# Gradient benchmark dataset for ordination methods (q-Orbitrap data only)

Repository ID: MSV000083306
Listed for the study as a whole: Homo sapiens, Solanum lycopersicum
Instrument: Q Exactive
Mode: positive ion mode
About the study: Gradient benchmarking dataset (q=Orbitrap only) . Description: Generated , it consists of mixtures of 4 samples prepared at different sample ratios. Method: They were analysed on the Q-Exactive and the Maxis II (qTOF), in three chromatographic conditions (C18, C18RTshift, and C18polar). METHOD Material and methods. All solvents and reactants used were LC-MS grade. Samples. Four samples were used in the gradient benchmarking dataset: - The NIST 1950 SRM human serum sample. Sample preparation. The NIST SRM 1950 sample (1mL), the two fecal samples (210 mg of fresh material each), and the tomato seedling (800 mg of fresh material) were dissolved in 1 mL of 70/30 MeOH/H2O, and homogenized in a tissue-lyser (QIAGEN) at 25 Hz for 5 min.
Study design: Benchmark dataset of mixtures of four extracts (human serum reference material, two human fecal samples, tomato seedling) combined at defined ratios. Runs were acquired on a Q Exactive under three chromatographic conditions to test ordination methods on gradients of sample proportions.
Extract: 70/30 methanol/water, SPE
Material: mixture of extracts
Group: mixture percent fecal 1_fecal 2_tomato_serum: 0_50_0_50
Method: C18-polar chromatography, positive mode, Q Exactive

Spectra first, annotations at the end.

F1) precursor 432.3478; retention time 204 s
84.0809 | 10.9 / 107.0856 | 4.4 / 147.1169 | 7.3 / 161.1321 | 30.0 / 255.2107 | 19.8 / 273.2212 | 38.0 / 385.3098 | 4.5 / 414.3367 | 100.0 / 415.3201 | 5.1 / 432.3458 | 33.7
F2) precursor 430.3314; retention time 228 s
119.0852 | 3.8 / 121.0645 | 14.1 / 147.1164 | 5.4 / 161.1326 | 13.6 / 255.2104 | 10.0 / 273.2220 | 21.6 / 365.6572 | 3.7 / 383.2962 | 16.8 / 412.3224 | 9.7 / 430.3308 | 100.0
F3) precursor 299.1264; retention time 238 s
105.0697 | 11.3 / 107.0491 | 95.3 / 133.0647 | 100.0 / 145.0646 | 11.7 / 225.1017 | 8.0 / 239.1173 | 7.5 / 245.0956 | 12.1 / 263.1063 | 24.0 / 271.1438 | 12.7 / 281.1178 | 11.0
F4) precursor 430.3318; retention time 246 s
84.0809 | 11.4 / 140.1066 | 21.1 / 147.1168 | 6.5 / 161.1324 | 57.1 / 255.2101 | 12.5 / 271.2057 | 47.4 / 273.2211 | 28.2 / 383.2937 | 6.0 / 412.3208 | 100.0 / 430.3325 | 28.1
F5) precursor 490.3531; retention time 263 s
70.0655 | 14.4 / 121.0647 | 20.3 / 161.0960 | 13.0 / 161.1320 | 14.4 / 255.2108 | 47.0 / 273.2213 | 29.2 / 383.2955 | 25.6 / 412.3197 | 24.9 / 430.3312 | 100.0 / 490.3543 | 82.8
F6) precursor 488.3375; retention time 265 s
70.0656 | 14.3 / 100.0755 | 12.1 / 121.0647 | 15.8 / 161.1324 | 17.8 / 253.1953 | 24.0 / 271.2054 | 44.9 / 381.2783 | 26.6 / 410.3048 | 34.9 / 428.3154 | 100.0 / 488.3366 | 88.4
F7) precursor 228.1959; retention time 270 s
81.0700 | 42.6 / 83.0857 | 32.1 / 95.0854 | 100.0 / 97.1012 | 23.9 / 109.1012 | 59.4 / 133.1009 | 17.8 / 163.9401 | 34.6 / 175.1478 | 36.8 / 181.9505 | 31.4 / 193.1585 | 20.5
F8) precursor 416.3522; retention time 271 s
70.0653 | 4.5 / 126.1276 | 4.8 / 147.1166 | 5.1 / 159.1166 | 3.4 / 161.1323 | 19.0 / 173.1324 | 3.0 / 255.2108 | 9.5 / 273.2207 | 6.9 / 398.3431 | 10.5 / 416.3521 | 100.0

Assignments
F1 (432.3478): C27H46NO3+; most likely C27H45NO3 as [M+H]+. No structure assigned. Class: Steroids and steroid derivatives.
Chance of each structure for C27H45NO3 [M+H]+: CC1CNC2(OC3CC4C5CCC6CC(O)CCC6(C)C5CCC4(C)C3C2C)C(O)C1 10%; not listed 90%
Fragment ions: 84.0809: C5H10N+; 107.0856: C8H11+; 147.1169: C11H15+; 161.1321: C12H17+; 255.2107: C19H27+; 273.2212: C19H29O+; 385.3098: C26H41O2+; 414.3367: C27H44NO2+; 415.3201: C27H43O3+; 432.3458: C27H46NO3+ (precursor)
F2 (430.3314): The ion is C27H44NO3+.
Fragment ions: 119.0852: C9H11+; 121.0645: C8H9O+; 147.1164: C11H15+; 161.1326: C12H17+; 255.2104: C19H27+; 273.2220: C19H29O+; 430.3308: C27H44NO3+ (precursor)
F3 (299.1264): [M+H]+ of C18H18O4: Enterolactone, O=C1OCC(Cc2cccc(O)c2)C1Cc1cccc(O)c1, or an isomer much like it. Class: Furanoid lignans.
Chance of each structure for C18H18O4 [M+H]+: Enterolactone, O=C1OCC(Cc2cccc(O)c2)C1Cc1cccc(O)c1 44%; not listed 56%
Fragment ions: 105.0697: C8H9+; 107.0491: C7H7O+; 133.0647: C9H9O+; 145.0646: C10H9O+; 245.0956: C18H13O+; 263.1063: C18H15O2+; 281.1178: C18H17O3+
F4 (430.3318): The ion is C27H44NO3+. Class: Steroids and steroid derivatives.
Fragment ions: 84.0809: C5H10N+; 140.1066: C8H14NO+; 147.1168: C11H15+; 161.1324: C12H17+; 255.2101: C19H27+; 271.2057: C19H27O+; 273.2211: C19H29O+; 383.2937: C26H39O2+; 412.3208: C27H42NO2+; 430.3325: C27H44NO3+ (precursor)
F5 (490.3531): The ion is C29H48NO5+. Class: Steroids and steroid derivatives.
Fragment ions: 70.0655: C4H8N+; 121.0647: C8H9O+; 161.0960: C11H13O+; 161.1320: C12H17+; 255.2108: C19H27+; 273.2213: C19H29O+; 383.2955: C26H39O2+; 412.3197: C27H42NO2+; 430.3312: C27H44NO3+; 490.3543: C29H48NO5+ (precursor)
F6 (488.3375): The ion is C29H46NO5+.
Fragment ions: 70.0656: C4H8N+; 100.0755: C5H10NO+; 121.0647: C8H9O+; 161.1324: C12H17+; 253.1953: C19H25+; 271.2054: C19H27O+; 381.2783: C26H37O2+; 410.3048: C27H40NO2+; 428.3154: C27H42NO3+; 488.3366: C29H46NO5+ (precursor)
F7 (228.1959): The ion is C13H26NO2+.
Fragment ions: 81.0700: C6H9+; 83.0857: C6H11+; 95.0854: C7H11+; 97.1012: C7H13+; 109.1012: C8H13+; 133.1009: C10H13+; 175.1478: C13H19+; 193.1585: C13H21O+
F8 (416.3522): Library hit: Tomatidine; C27H45NO2; [M+H]+; C1CC2C(CCC3(C)C2CC2OC4(CCC(C)CN4)C(C)C23)C2(C)CCC(O)CC12.
Fragment ions: 70.0653: C4H8N+; 126.1276: C8H16N+; 147.1166: C11H15+; 159.1166: C12H15+; 161.1323: C12H17+; 255.2108: C19H27+; 273.2207: C19H29O+; 416.3521: C27H46NO2+ (precursor)
